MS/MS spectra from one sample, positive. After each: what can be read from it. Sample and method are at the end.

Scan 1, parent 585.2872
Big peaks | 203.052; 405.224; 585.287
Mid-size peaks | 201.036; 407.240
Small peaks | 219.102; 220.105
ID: C27H46NaO12+; most likely C27H46O12 as [M+Na]+. No structure assigned. It comes off at 4.8 min.
Peaks:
m/z 201.036 C6H10NaO6+
m/z 203.052 C6H12NaO6+
m/z 219.102 C13H15O3+
m/z 405.224 C21H34NaO6+
m/z 407.240 C21H36NaO6+
m/z 585.287 precursor

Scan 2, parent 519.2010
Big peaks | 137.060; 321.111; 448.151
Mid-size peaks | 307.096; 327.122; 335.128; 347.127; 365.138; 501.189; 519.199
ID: The ion is C30H31O8+. It comes off at 4.8 min.
Peaks:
m/z 137.060 C8H9O2+
m/z 307.096 C19H15O4+
m/z 321.111 C20H17O4+
m/z 327.122 C19H19O5+
m/z 335.128 C21H19O4+
m/z 347.127 C22H19O4+
m/z 365.138 C22H21O5+
m/z 448.151 C26H24O7+•
m/z 501.189 C30H29O7+ (H2O lost)
m/z 519.199 precursor

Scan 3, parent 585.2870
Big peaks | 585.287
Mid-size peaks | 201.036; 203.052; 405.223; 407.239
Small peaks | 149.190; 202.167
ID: C27H46NaO12+; most likely C27H46O12 as [M+Na]+. No structure assigned. Likely class: Prenol lipids. It comes off at 4.8 min.
Peaks:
m/z 201.036 C6H10NaO6+
m/z 203.052 C6H12NaO6+
m/z 407.239 C21H36NaO6+
m/z 585.287 precursor

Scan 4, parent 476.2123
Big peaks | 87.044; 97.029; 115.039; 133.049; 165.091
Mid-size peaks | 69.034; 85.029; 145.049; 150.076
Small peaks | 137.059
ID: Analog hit: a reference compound | CC(C)=CCc1cc(OC2OC(COC3OCC(O)(CO)C3O)C(O)C(O)C2O)ccc1O | [M+NH4]+ | delta -14.0157 | -CH2. So [M+NH4]+ of C21H30O11. Probably one CH2 fewer (demethylated form or lower homolog); the site is not known. Treat the relationship as a lead only. It comes off at 4.8 min.
Peaks:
m/z 69.034 C4H5O+
m/z 85.029 C4H5O2+
m/z 87.044 C4H7O2+
m/z 97.029 C5H5O2+
m/z 115.039 C5H7O3+
m/z 133.049 C5H9O4+
m/z 145.049 C6H9O4+
m/z 150.076 C5H12NO4+
m/z 165.091 C10H13O2+

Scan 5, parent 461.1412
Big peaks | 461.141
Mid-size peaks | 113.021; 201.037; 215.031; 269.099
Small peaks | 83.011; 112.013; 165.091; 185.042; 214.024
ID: C21H26NaO10+; most likely C21H26O10 as [M+Na]+. No structure assigned. It comes off at 4.9 min.
Peaks:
m/z 83.011 C2H4NaO2+
m/z 113.021 C3H6NaO3+
m/z 165.091 C10H13O2+
m/z 185.042 C6H10NaO5+
m/z 201.037 C6H10NaO6+
m/z 214.024 C10H7NaO4+•
m/z 215.031 C10H8NaO4+
m/z 269.099 C11H18NaO6+
m/z 461.141 precursor

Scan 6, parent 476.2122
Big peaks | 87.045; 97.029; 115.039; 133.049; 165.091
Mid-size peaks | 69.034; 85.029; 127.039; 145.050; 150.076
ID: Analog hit: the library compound | CC(C)=CCc1cc(OC2OC(COC3OCC(O)(CO)C3O)C(O)C(O)C2O)ccc1O | [M+NH4]+ | delta -14.0157 | -CH2. So [M+NH4]+ of C21H30O11. The link is tentative. It comes off at 4.9 min.
Peaks:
m/z 69.034 C4H5O+
m/z 85.029 C4H5O2+
m/z 87.045 C4H7O2+
m/z 97.029 C5H5O2+
m/z 115.039 C5H7O3+
m/z 127.039 C6H7O3+
m/z 133.049 C5H9O4+
m/z 145.050 C6H9O4+
m/z 150.076 C5H12NO4+
m/z 165.091 C10H13O2+

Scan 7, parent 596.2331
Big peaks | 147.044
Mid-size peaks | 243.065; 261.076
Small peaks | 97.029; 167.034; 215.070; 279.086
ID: C28H38NO13+; most likely C28H34O13 as [M+NH4]+. No structure assigned. Likely class: Cinnamic acids and derivatives. It comes off at 4.9 min.
Peaks:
m/z 97.029 C5H5O2+
m/z 147.044 C9H7O2+
m/z 215.070 C13H11O3+
m/z 243.065 C14H11O4+
m/z 261.076 C14H13O5+
m/z 279.086 C14H15O6+

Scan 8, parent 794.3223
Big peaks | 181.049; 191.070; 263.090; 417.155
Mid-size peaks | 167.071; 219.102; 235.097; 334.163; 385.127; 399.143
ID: C38H52NO17+; most likely C38H48O17 as [M+NH4]+. No structure assigned. It comes off at 4.9 min.
Peaks:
m/z 167.071 C9H11O3+
m/z 181.049 C9H9O4+
m/z 191.070 C11H11O3+
m/z 219.102 C13H15O3+
m/z 235.097 C13H15O4+
m/z 263.090 C14H15O5+
m/z 385.127 C21H21O7+
m/z 399.143 C22H23O7+
m/z 417.155 C22H25O8+

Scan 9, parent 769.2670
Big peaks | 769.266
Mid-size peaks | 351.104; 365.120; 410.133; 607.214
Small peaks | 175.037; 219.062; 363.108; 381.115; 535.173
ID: C37H46NaO16+; most likely C37H46O16 as [M+Na]+. No structure assigned. It comes off at 5.0 min.
Peaks:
m/z 175.037 C8H8NaO3+
m/z 219.062 C10H12NaO4+
m/z 363.108 C18H19O8+
m/z 365.120 C16H22NaO8+
m/z 381.115 C16H22NaO9+
m/z 410.133 C21H23NaO7+•
m/z 607.214 C31H36NaO11+
m/z 769.266 precursor
Candidates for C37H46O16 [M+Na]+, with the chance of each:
COc1cc(C2OCC3C(c4cc(OC)c(OC(CO)C(O)c5ccc(OC6OC(CO)C(O)C(O)C6O)c(OC)c5)c(OC)c4)OCC23)ccc1O (in silico), p=0.14
COc1cc(C2OC(c3cc(OC)c(OC(CO)C(O)c4ccc(OC5OC(CO)C(O)C(O)C5O)c(OC)c4)c(OC)c3)C3COCC23)ccc1O, p=0.04
something else, p=0.82

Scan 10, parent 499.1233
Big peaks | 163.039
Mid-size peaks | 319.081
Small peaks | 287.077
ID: Isochlorogenic acid A, O=C(C=Cc1ccc(O)c(O)c1)OC1CC(O)(C(=O)O)CC(OC(=O)C=Cc2ccc(O)c(O)c2)C1O or a close isomer (C25H24O12, [M+H-H2O]+). It comes off at 5.0 min.
Peaks:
m/z 163.039 C9H7O3+
m/z 319.081 C16H15O7+
Candidates, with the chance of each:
Isochlorogenic acid A, O=C(C=Cc1ccc(O)c(O)c1)OC1CC(O)(C(=O)O)CC(OC(=O)C=Cc2ccc(O)c(O)c2)C1O as [M+H-H2O]+, p=0.39
3,4-di-O-caffeoylquinic acid, O=C(C=Cc1ccc(O)c(O)c1)OC1CC(O)(C(=O)O)CC(O)C1OC(=O)C=Cc1ccc(O)c(O)c1 as [M+H-H2O]+, p=0.06
Cynarin, O=C(C=Cc1ccc(O)c(O)c1)OC1CC(OC(=O)C=Cc2ccc(O)c(O)c2)(C(=O)O)CC(O)C1O as [M+H-H2O]+, p=0.06
3,4-Dicaffeoyl-1,5-quinolactone, O=C(C=Cc1ccc(O)c(O)c1)OC1CC2(O)CC(OC2=O)C1OC(=O)C=Cc1ccc(O)c(O)c1 as [M+H]+, p=0.05
something else, p=0.44

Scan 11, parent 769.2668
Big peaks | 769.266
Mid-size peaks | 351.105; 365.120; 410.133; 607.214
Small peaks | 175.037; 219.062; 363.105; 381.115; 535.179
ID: C37H46NaO16+; most likely C37H46O16 as [M+Na]+. No structure assigned. It comes off at 5.0 min.
Peaks:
m/z 175.037 C8H8NaO3+
m/z 219.062 C10H12NaO4+
m/z 351.105 C15H20NaO8+
m/z 363.105 C16H20NaO8+
m/z 365.120 C16H22NaO8+
m/z 381.115 C16H22NaO9+
m/z 410.133 C21H23NaO7+•
m/z 535.179 C24H32NaO12+
m/z 607.214 C31H36NaO11+
m/z 769.266 precursor
Candidates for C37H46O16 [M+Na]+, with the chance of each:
COc1cc(C2OCC3C(c4cc(OC)c(OC(CO)C(O)c5ccc(OC6OC(CO)C(O)C(O)C6O)c(OC)c5)c(OC)c4)OCC23)ccc1O (in silico), p=0.14
COc1cc(C2OC(c3cc(OC)c(OC(CO)C(O)c4ccc(OC5OC(CO)C(O)C(O)C5O)c(OC)c4)c(OC)c3)C3COCC23)ccc1O, p=0.04
something else, p=0.82

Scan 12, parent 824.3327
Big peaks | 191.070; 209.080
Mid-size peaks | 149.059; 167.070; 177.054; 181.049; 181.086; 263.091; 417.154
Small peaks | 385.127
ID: C39H54NO18+; most likely C39H50O18 as [M+NH4]+. No structure assigned. Likely class: Lignan glycosides. It comes off at 5.0 min.
Peaks:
m/z 149.059 C9H9O2+
m/z 167.070 C9H11O3+
m/z 177.054 C10H9O3+
m/z 181.049 C9H9O4+
m/z 181.086 C10H13O3+
m/z 191.070 C11H11O3+
m/z 209.080 C11H13O4+
m/z 263.091 C14H15O5+
m/z 385.127 C21H21O7+
m/z 417.154 C22H25O8+
Candidates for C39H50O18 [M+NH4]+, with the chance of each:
COc1cc(C2OCC3C(c4cc(OC)c(OC(CO)C(O)c5cc(OC)c(OC6OC(CO)C(O)C(O)C6O)c(OC)c5)c(OC)c4)OCC23)cc(OC)c1O, p=0.09
COc1cc(C(O)C(CO)Oc2c(OC)cc(C3OCC4C(c5cc(OC)c(OC6OC(CO)C(O)C(O)C6O)c(OC)c5)OCC34)cc2OC)cc(OC)c1O, p=0.07
something else, p=0.84

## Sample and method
Organism or sample type: Silphium terebinthinaceum
MS platform: Orbitrap Fusion
Material: leaf
Setting: botanical garden, adult live plants
Project: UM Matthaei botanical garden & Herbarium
Keywords: Plant peptides
Accession: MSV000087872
